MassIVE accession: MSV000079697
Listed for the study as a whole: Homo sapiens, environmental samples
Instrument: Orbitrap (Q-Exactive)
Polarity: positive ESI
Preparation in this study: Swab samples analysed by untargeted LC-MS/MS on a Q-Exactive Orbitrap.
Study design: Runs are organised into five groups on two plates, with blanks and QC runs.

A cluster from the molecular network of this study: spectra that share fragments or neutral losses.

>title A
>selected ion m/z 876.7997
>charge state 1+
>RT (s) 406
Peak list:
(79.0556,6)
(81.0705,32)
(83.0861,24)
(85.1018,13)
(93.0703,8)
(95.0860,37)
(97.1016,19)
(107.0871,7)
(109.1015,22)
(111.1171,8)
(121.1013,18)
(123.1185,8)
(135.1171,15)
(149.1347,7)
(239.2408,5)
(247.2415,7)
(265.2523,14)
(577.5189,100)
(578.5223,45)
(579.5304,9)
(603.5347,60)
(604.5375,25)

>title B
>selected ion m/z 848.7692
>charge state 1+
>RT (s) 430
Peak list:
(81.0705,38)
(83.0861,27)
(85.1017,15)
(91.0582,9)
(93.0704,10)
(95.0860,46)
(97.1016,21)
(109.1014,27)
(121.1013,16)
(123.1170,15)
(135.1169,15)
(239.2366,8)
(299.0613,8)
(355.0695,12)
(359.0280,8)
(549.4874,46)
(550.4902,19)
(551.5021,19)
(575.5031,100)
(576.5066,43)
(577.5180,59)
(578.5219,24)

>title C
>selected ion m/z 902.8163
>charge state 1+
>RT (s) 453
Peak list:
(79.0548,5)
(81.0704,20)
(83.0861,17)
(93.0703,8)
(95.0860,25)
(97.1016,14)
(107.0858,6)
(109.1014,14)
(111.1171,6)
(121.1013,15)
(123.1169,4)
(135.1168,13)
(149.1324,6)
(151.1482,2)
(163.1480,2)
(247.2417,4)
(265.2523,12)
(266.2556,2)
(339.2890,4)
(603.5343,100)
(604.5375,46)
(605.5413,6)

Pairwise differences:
C = A +C2H2 (26.0166)
A = B +C2H4 (28.0305)

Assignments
A: Peaks explained: 603.5347 C39H71O4+, 577.5189 C37H69O4+, 95.0860 C7H11+, 81.0705 C6H9+. triacylglycerol; TG 52:2; C55H102O6; [M+NH4]+.
C: Fragment formulas: 603.5343 C39H71O4+, 95.0860 C7H11+, 81.0704 C6H9+. [M+NH4]+ of TG 54:3, C57H104O6 (rule-based lipid annotation). Sum composition; the individual chains are not resolved.
B: Peaks explained: 577.5180 C37H69O4+, 575.5031 C37H67O4+, 95.0860 C7H11+. [M+NH4]+ of TG 50:2, C53H98O6 (rule-based lipid annotation).
